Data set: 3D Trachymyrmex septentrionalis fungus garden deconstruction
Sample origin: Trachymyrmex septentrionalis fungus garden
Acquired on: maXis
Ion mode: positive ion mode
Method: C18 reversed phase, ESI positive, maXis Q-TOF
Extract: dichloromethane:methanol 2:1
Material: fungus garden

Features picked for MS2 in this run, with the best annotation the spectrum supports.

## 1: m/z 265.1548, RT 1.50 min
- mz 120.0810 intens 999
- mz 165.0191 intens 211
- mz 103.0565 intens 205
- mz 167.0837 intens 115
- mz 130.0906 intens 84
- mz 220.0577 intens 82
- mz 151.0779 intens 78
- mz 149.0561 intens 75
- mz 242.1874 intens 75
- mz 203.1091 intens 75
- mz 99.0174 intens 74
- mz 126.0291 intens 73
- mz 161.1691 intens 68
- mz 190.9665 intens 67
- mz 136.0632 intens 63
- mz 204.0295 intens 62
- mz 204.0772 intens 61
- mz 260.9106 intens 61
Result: Ion C14H21N2O3+, likely [M+H]+ of C14H20N2O3; structure open.
Peaks:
  120.0810 = C8H10N+ (C6H11NO3 lost)

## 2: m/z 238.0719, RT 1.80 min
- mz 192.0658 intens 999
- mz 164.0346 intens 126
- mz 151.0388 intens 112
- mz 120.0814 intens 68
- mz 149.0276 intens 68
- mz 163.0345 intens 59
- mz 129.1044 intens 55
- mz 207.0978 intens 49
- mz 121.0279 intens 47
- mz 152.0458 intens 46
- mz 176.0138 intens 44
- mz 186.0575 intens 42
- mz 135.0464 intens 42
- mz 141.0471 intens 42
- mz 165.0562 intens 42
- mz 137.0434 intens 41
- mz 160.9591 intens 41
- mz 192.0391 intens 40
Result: Ion C11H12NO5+, likely [M+H]+ of C11H11NO5; structure open. Likely class: Carboxylic acids and derivatives.
Chance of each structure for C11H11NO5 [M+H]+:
  19% CC(C(=O)O)N1Cc2c(O)cc(O)cc2C1=O (in silico)
  81% none of these
Peaks:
  120.0814 = C8H10N+ (C3H2O5 lost)
  121.0279 = C7H5O2+ (C4H7NO3 lost)
  151.0388 = C8H7O3+ (C3H5NO2 lost)
  164.0346 = C8H6NO3+ (C3H6O2 lost)
  165.0562 = C9H9O3+ (C2H3NO2 lost)
  192.0658 = C10H10NO3+ (CH2O2 lost)

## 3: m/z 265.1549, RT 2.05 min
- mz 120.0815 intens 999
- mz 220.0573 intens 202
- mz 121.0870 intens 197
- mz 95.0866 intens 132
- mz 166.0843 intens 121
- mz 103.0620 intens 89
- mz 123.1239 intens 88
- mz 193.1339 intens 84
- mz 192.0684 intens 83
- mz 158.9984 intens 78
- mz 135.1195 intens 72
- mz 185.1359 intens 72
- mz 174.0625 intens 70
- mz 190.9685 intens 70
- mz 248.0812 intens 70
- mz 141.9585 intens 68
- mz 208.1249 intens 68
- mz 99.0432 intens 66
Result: Ion C14H21N2O3+, likely [M+H]+ of C14H20N2O3; structure open.
Peaks:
  95.0866 = C7H11+ (C7H10N2O3 lost)
  120.0815 = C8H10N+ (C6H11NO3 lost)
  193.1339 = C11H17N2O+ (C3H4O2 lost)

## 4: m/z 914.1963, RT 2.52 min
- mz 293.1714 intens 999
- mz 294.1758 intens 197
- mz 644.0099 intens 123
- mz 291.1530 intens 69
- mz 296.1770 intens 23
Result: No confident match or formula.

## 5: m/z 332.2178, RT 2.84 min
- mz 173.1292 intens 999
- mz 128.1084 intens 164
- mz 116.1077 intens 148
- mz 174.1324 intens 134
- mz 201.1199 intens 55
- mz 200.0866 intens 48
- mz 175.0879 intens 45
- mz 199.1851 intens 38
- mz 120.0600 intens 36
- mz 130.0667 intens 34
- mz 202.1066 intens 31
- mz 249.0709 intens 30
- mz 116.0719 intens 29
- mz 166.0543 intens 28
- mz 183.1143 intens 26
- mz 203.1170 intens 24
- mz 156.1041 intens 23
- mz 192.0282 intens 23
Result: Ion C15H30N3O5+, likely [M+H]+ of C15H29N3O5; structure open.
Peaks:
  116.1077 = C6H14NO+
  128.1084 = C7H14NO+
  173.1292 = C8H17N2O2+ (C7H13NO3 lost)
  175.0879 = C10H11N2O+ (C5H19NO4 lost)

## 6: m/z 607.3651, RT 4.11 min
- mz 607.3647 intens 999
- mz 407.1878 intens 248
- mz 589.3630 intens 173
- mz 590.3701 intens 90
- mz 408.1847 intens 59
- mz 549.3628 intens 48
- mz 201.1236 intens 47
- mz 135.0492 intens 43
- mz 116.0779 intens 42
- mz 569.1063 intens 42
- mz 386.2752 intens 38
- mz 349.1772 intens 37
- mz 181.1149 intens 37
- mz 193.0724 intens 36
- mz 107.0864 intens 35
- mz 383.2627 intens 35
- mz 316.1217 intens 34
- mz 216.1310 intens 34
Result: No annotation.

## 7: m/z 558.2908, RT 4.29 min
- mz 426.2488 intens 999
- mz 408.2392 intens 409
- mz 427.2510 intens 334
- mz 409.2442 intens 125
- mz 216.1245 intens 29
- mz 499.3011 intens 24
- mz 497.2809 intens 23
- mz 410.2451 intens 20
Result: Unassigned.

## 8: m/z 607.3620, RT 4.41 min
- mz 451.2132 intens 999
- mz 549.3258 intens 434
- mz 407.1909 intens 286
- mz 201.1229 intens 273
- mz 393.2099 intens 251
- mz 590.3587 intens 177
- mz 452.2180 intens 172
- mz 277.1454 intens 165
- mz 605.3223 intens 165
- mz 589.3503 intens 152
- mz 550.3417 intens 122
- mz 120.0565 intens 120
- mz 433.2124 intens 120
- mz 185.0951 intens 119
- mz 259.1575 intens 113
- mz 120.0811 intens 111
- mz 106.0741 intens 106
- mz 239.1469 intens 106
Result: Formula C31H43FN10O2 ([M+H]+), rings plus double bonds: 15. No structure assigned.
Peaks:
  120.0811 = C8H10N+
  185.0951 = C6H10FN6+
  393.2099 = C23H26FN4O+
  433.2124 = C22H25N8O2+ (C9H19FN2 lost)
  451.2132 = C21H24FN10O+ (C10H20O lost)
  549.3258 = C28H38FN10O+ (C3H6O lost)
  550.3417 = C29H41FN9O+ (C2H3NO lost)
  589.3503 = C31H42FN10O+ (H2O lost)
  590.3587 = C31H43FN10O+•

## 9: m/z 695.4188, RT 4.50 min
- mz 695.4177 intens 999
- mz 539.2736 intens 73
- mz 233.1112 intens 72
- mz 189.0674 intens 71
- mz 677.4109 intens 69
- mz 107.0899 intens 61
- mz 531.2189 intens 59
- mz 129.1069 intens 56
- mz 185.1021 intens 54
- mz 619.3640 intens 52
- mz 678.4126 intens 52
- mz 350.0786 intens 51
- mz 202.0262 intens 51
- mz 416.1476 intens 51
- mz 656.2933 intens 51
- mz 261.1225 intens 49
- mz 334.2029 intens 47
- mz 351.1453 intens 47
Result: Level 4: C35H51FN10O4 | [M+H]+.
Peaks:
  129.1069 = C8H14F+
  416.1476 = C18H19FN7O4+
  539.2736 = C32H34FN5O2+•
  619.3640 = C32H44FN10O2+ (C3H8O2 lost)
  677.4109 = C35H50FN10O3+ (H2O lost)
  678.4126 = C35H51FN10O3+•
  695.4177 = C35H52FN10O4+ (precursor)

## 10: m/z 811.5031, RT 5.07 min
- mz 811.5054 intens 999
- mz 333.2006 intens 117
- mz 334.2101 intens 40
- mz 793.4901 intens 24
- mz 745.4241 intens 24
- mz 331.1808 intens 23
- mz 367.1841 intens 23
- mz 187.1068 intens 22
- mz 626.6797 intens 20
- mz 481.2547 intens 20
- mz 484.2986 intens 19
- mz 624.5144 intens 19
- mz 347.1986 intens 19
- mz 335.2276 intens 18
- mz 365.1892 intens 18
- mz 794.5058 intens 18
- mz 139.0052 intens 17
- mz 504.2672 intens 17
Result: Not annotated.

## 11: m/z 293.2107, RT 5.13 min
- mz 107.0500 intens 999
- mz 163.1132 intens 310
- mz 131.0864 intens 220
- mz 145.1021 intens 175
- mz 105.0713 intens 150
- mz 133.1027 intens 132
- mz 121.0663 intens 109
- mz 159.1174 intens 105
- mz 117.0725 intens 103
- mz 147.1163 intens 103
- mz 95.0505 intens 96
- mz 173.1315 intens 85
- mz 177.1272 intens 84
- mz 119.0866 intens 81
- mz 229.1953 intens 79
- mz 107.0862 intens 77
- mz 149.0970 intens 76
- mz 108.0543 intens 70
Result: Ion C18H29O3+, likely [M+H]+ of C18H28O3; structure open.
Peaks:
  95.0505 = C6H7O+ (C12H22O2 lost)
  105.0713 = C8H9+ (C10H20O3 lost)
  107.0500 = C7H7O+ (C11H22O2 lost)
  107.0862 = C8H11+ (C10H18O3 lost)
  119.0866 = C9H11+ (C9H18O3 lost)
  121.0663 = C8H9O+ (C10H20O2 lost)
  131.0864 = C10H11+ (C8H18O3 lost)
  133.1027 = C10H13+ (C8H16O3 lost)
  145.1021 = C11H13+ (C7H16O3 lost)
  147.1163 = C11H15+ (C7H14O3 lost)
  149.0970 = C10H13O+ (C8H16O2 lost)
  159.1174 = C12H15+ (C6H14O3 lost)
  163.1132 = C11H15O+ (C7H14O2 lost)
  177.1272 = C12H17O+ (C6H12O2 lost)
  229.1953 = C17H25+ (CH2O2 + H2O lost)

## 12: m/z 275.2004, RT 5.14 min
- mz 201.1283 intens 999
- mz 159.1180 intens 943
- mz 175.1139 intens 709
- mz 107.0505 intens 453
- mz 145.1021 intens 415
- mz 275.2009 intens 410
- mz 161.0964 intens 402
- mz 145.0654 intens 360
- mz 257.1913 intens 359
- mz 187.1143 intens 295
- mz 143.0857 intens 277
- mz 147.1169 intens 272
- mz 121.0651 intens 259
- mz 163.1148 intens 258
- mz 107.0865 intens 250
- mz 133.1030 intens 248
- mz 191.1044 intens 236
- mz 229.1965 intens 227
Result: Ion formula C18H27O2+; adduct and structure open.
Peaks:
  107.0505 = C7H7O+ (C11H20O lost)
  107.0865 = C8H11+ (C10H16O2 lost)
  121.0651 = C8H9O+ (C10H18O lost)
  143.0857 = C11H11+ (C7H16O2 lost)
  145.0654 = C10H9O+ (C8H18O lost)
  145.1021 = C11H13+ (C7H14O2 lost)
  147.1169 = C11H15+ (C7H12O2 lost)
  159.1180 = C12H15+ (C6H12O2 lost)
  161.0964 = C11H13O+ (C7H14O lost)
  201.1283 = C14H17O+ (C4H10O lost)
  229.1965 = C17H25+ (CH2O2 lost)
  257.1913 = C18H25O+ (H2O lost)
  275.2009 = C18H27O2+ (precursor)

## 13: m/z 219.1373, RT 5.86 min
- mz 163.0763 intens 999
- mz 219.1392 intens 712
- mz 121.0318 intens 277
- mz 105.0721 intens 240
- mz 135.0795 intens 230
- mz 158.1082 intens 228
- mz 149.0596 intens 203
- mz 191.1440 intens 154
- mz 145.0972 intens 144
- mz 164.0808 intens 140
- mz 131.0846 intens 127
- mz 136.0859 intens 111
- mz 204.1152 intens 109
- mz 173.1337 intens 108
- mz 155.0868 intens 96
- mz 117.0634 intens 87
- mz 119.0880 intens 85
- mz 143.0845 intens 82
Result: Ion formula C14H19O2+; adduct and structure open.
Peaks:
  149.0596 = C9H9O2+ (C5H10 lost)
  155.0868 = C12H11+ (C2H8O2 lost)
  163.0763 = C10H11O2+ (C4H8 lost)
  173.1337 = C13H17+ (CH2O2 lost)
  191.1440 = C13H19O+ (CO lost)
  204.1152 = C13H16O2+•

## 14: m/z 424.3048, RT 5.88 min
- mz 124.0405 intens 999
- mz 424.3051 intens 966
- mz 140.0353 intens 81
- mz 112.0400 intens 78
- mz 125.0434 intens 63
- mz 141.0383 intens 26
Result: Ion formula C24H42NO5+; adduct and structure open.
Peaks:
  112.0400 = C5H6NO2+
  124.0405 = C6H6NO2+
  140.0353 = C6H6NO3+
  424.3051 = C24H42NO5+ (precursor)

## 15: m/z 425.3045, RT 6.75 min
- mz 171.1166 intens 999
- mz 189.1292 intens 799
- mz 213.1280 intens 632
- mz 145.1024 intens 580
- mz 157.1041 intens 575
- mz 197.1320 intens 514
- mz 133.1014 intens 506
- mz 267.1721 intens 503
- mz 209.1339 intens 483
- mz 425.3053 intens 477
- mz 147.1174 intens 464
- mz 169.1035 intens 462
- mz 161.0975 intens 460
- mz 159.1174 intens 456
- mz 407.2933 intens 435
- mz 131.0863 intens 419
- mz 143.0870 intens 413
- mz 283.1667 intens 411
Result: Ion formula C28H41O3+; adduct and structure open.
Peaks:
  131.0863 = C10H11+
  133.1014 = C10H13+
  143.0870 = C11H11+
  145.1024 = C11H13+
  147.1174 = C11H15+
  159.1174 = C12H15+
  161.0975 = C11H13O+
  171.1166 = C13H15+
  189.1292 = C13H17O+
  197.1320 = C15H17+
  209.1339 = C16H17+
  213.1280 = C15H17O+
  407.2933 = C28H39O2+ (H2O lost)
  425.3053 = C28H41O3+ (precursor)

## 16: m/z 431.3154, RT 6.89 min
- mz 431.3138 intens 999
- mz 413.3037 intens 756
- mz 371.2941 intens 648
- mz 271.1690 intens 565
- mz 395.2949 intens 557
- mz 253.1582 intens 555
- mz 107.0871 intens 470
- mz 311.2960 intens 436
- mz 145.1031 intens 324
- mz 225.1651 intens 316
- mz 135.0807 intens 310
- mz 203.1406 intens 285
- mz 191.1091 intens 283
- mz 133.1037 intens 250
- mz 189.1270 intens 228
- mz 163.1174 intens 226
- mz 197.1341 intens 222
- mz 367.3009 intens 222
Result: Ion formula C27H43O4+; adduct and structure open.
Peaks:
  135.0807 = C9H11O+
  189.1270 = C13H17O+
  197.1341 = C15H17+
  225.1651 = C17H21+
  271.1690 = C18H23O2+ (C9H20O2 lost)
  311.2960 = C20H39O2+ (C7H4O2 lost)
  367.3009 = C26H39O+ (CH2O2 + H2O lost)
  371.2941 = C25H39O2+ (C2H4O2 lost)
  395.2949 = C27H39O2+ (2 H2O lost)
  413.3037 = C27H41O3+ (H2O lost)
  431.3138 = C27H43O4+ (precursor)

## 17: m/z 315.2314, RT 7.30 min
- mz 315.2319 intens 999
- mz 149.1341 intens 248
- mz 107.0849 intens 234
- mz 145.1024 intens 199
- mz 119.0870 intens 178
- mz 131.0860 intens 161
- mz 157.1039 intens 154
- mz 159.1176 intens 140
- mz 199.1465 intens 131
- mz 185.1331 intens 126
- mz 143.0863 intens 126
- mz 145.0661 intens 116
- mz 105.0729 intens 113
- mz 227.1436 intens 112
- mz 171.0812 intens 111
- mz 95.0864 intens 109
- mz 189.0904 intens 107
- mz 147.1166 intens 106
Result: Ion formula C21H31O2+; adduct and structure open.
Peaks:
  95.0864 = C7H11+
  107.0849 = C8H11+
  119.0870 = C9H11+ (C12H20O2 lost)
  131.0860 = C10H11+ (C11H20O2 lost)
  143.0863 = C11H11+ (C10H20O2 lost)
  145.0661 = C10H9O+ (C11H22O lost)
  145.1024 = C11H13+ (C10H18O2 lost)
  147.1166 = C11H15+ (C10H16O2 lost)
  149.1341 = C11H17+ (C10H14O2 lost)
  159.1176 = C12H15+ (C9H16O2 lost)
  171.0812 = C12H11O+ (C9H20O lost)
  185.1331 = C14H17+ (C7H14O2 lost)
  189.0904 = C12H13O2+ (C9H18 lost)
  227.1436 = C16H19O+ (C5H12O lost)
  315.2319 = C21H31O2+ (precursor)

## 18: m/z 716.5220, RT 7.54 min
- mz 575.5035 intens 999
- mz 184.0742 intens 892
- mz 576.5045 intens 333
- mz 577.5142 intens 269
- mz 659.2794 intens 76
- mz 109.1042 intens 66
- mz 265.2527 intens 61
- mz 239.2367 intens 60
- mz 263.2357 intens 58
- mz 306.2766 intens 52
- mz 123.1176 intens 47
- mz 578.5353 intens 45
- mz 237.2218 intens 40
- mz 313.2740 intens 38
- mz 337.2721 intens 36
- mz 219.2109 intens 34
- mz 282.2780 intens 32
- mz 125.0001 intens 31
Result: Ion formula C39H75NO8P+; adduct and structure open.
Peaks:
  123.1176 = C9H15+
  184.0742 = C5H15NO4P+
  237.2218 = C16H29O+
  239.2367 = C16H31O+
  265.2527 = C18H33O+
  575.5035 = C37H67O4+ (C2H8NO4P lost)

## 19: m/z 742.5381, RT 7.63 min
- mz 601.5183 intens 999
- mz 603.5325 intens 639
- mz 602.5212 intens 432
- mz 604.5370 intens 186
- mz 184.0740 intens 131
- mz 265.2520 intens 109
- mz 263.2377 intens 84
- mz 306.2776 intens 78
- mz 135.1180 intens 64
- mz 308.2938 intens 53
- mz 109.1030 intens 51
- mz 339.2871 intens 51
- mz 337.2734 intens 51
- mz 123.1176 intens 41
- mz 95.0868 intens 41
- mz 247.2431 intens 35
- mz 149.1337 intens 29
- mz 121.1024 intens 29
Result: Ion formula C41H77NO8P+; adduct and structure open.
Peaks:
  95.0868 = C7H11+
  123.1176 = C9H15+
  135.1180 = C10H15+
  184.0740 = C5H15NO4P+
  263.2377 = C18H31O+
  265.2520 = C18H33O+
  308.2938 = C20H38NO+
  337.2734 = C21H37O3+
  601.5183 = C39H69O4+ (C2H8NO4P lost)

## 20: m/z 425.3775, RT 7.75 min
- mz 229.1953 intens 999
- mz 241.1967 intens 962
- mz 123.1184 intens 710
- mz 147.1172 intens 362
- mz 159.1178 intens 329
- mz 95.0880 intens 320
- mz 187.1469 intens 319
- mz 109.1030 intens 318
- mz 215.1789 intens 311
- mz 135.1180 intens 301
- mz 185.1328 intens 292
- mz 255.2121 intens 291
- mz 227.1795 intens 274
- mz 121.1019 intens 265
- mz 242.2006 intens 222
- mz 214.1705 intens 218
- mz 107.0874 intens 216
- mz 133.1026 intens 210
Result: Ion formula C30H49O+; adduct and structure open. Likely class: Prenol lipids.
Peaks:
  121.1019 = C9H13+
  133.1026 = C10H13+
  135.1180 = C10H15+
  147.1172 = C11H15+
  159.1178 = C12H15+
  185.1328 = C14H17+
  215.1789 = C16H23+
  227.1795 = C17H23+ (C13H26O lost)
  229.1953 = C17H25+ (C13H24O lost)
  241.1967 = C18H25+ (C12H24O lost)
  255.2121 = C19H27+ (C11H22O lost)

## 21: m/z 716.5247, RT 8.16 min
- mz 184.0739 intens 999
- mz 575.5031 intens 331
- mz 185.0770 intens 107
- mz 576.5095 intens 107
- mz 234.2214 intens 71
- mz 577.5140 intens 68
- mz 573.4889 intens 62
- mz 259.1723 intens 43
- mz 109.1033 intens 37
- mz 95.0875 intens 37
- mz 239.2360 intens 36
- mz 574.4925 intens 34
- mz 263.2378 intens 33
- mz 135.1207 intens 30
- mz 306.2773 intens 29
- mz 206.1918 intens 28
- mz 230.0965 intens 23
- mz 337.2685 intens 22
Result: Ion formula C39H75NO8P+; adduct and structure open.
Peaks:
  184.0739 = C5H15NO4P+
  234.2214 = C16H28N+
  573.4889 = C37H65O4+ (C2H10NO4P lost)
  575.5031 = C37H67O4+ (C2H8NO4P lost)
  576.5095 = C37H68O4+•

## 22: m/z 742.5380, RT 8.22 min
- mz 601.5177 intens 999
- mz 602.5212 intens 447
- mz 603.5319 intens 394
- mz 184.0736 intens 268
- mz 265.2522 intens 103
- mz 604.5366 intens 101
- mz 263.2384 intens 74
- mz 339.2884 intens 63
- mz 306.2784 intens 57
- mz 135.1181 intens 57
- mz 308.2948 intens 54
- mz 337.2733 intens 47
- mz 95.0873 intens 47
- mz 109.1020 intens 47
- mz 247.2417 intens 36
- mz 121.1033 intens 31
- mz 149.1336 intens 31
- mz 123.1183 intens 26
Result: Ion formula C41H77NO8P+; adduct and structure open.
Peaks:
  109.1020 = C8H13+
  135.1181 = C10H15+
  184.0736 = C5H15NO4P+
  263.2384 = C18H31O+
  265.2522 = C18H33O+
  306.2784 = C20H36NO+
  308.2948 = C20H38NO+
  337.2733 = C21H37O3+
  339.2884 = C21H39O3+
  601.5177 = C39H69O4+ (C2H8NO4P lost)

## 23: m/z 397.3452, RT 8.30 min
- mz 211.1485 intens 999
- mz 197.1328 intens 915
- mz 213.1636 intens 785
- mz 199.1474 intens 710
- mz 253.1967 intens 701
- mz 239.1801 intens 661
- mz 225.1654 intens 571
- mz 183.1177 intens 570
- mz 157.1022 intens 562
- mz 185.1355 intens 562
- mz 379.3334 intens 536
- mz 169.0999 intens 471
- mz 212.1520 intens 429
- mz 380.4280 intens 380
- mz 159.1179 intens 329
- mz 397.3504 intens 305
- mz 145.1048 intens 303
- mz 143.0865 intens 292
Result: Ion formula C28H45O+; adduct and structure open. Likely class: Steroids and steroid derivatives.
Peaks:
  143.0865 = C11H11+
  157.1022 = C12H13+
  159.1179 = C12H15+
  183.1177 = C14H15+
  197.1328 = C15H17+
  211.1485 = C16H19+ (C12H26O lost)
  213.1636 = C16H21+ (C12H24O lost)
  225.1654 = C17H21+ (C11H24O lost)
  239.1801 = C18H23+ (C10H22O lost)
  253.1967 = C19H25+ (C9H20O lost)
  397.3504 = C28H45O+ (precursor)

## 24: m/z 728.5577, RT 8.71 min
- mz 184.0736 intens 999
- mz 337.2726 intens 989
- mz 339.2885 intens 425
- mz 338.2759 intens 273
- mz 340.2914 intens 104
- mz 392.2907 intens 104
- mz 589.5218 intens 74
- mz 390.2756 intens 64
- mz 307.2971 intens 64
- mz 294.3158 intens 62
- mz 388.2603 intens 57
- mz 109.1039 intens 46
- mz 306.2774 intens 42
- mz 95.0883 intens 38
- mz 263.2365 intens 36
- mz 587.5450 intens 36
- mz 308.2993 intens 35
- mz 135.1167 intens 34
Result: Ion formula C41H79NO7P+; adduct and structure open. Likely class: Glycerophospholipids.
Peaks:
  184.0736 = C5H15NO4P+
  294.3158 = C20H40N+
  337.2726 = C21H37O3+
  339.2885 = C21H39O3+
  388.2603 = C20H39NO4P+
  390.2756 = C20H41NO4P+
  589.5218 = C38H69O4+ (C3H10NO3P lost)

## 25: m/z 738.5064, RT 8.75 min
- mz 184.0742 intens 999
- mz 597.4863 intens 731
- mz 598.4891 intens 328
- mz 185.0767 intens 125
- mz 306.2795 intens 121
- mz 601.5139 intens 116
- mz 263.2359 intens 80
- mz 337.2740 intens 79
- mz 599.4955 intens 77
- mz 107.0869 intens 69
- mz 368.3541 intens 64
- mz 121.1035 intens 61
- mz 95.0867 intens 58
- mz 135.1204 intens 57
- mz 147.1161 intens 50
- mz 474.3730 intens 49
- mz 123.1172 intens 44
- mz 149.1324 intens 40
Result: Ion formula C41H73NO8P+; adduct and structure open.
Peaks:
  95.0867 = C7H11+
  107.0869 = C8H11+
  123.1172 = C9H15+
  149.1324 = C11H17+
  184.0742 = C5H15NO4P+
  306.2795 = C20H36NO+
  337.2740 = C21H37O3+
  368.3541 = C23H46NO2+
  474.3730 = C26H53NO4P+

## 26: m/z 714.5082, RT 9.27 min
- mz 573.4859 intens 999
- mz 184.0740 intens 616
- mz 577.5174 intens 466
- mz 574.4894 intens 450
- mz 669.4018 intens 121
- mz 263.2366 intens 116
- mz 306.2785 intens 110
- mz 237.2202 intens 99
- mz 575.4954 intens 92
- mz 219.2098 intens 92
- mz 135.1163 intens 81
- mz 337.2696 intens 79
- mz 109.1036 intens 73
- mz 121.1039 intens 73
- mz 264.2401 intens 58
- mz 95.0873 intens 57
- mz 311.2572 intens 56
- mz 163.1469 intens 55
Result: Ion formula C39H73NO8P+; adduct and structure open. Likely class: Glycerophospholipids.
Peaks:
  135.1163 = C10H15+
  184.0740 = C5H15NO4P+
  263.2366 = C18H31O+
  306.2785 = C20H36NO+
  311.2572 = C19H35O3+
  573.4859 = C37H65O4+ (C2H8NO4P lost)
  577.5174 = C37H69O4+ (C2H4NO4P lost)

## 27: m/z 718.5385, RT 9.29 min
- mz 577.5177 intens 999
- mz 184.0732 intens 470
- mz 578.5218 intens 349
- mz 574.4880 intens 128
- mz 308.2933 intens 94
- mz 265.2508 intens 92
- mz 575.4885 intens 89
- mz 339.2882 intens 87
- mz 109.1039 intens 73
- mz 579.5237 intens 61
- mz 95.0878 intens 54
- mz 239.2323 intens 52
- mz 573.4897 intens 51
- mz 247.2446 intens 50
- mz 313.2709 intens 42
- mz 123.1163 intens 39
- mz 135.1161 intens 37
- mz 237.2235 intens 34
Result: Ion formula C39H77NO8P+; adduct and structure open.
Peaks:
  184.0732 = C5H15NO4P+
  573.4897 = C37H65O4+ (C2H12NO4P lost)
  574.4880 = C36H64NO4+ (C3H13O4P lost)
  577.5177 = C37H69O4+ (C2H8NO4P lost)

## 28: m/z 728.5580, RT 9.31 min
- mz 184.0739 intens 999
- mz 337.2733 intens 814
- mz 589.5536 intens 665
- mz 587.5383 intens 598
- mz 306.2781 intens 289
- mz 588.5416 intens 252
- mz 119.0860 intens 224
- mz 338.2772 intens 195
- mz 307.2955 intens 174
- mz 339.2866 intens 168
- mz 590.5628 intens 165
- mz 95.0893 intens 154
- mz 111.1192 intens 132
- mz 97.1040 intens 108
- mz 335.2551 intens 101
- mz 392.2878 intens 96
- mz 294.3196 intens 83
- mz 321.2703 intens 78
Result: Ion formula C41H79NO7P+; adduct and structure open.
Peaks:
  119.0860 = C9H11+
  184.0739 = C5H15NO4P+
  306.2781 = C20H36NO+
  337.2733 = C21H37O3+
  587.5383 = C39H71O3+ (C2H8NO4P lost)
  589.5536 = C39H73O3+ (C2H6NO4P lost)

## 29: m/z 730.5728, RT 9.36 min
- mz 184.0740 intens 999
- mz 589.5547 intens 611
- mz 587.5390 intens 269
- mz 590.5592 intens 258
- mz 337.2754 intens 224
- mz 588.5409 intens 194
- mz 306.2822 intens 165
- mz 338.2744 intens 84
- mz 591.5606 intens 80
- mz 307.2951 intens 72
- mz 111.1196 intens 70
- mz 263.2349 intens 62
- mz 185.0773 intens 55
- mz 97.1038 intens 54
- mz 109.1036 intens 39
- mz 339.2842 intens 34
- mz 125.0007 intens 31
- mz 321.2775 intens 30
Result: Ion formula C41H81NO7P+; adduct and structure open.
Peaks:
  184.0740 = C5H15NO4P+
  306.2822 = C20H36NO+
  337.2754 = C21H37O3+
  587.5390 = C39H71O3+ (C2H10NO4P lost)
  589.5547 = C39H73O3+ (C2H8NO4P lost)

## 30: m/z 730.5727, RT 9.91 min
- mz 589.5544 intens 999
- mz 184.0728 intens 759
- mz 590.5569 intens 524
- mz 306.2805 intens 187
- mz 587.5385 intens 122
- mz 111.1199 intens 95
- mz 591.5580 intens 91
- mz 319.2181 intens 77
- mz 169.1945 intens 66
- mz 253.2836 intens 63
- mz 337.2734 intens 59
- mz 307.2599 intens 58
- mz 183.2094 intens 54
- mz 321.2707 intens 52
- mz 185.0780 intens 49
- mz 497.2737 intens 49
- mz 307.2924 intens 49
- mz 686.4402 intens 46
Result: Ion formula C41H81NO7P+; adduct and structure open. Likely class: Glycerophospholipids.
Peaks:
  169.1945 = C12H25+
  184.0728 = C5H15NO4P+
  306.2805 = C20H36NO+
  337.2734 = C21H37O3+
  587.5385 = C39H71O3+ (C2H10NO4P lost)
  589.5544 = C39H73O3+ (C2H8NO4P lost)

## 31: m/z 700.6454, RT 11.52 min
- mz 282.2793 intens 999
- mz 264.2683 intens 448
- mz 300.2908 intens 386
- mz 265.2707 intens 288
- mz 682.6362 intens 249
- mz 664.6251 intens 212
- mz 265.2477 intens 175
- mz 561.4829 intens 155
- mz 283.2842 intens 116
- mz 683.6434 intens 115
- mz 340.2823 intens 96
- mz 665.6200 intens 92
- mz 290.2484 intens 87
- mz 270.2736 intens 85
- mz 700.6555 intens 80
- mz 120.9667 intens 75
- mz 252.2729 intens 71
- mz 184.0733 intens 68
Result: Ion formula C42H86NO6+; adduct and structure open. Likely class: Sphingolipids.
Peaks:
  264.2683 = C18H34N+
  282.2793 = C18H36NO+
  290.2484 = C19H32NO+
  300.2908 = C18H38NO2+
  664.6251 = C42H82NO4+ (2 H2O lost)
  682.6362 = C42H84NO5+ (H2O lost)
  700.6555 = C42H86NO6+ (precursor)

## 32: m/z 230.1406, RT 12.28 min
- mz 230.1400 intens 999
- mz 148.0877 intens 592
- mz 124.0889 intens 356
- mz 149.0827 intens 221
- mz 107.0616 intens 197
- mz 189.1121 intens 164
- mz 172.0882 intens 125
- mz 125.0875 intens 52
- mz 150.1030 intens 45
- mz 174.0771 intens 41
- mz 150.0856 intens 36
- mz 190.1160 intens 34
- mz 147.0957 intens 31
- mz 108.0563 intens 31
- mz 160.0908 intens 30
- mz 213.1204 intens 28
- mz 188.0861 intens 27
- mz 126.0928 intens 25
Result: Ion formula C12H16N5+; adduct and structure open.
Peaks:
  107.0616 = C6H7N2+ (C6H9N3 lost)
  108.0563 = C5H6N3+ (C7H10N2 lost)
  148.0877 = C8H10N3+ (C4H6N2 lost)
  149.0827 = C7H9N4+ (C5H7N lost)
  150.1030 = C8H12N3+ (C4H4N2 lost)
  172.0882 = C10H10N3+ (C2H6N2 lost)
  174.0771 = C8H8N5+ (C4H8 lost)
  230.1400 = C12H16N5+ (precursor)
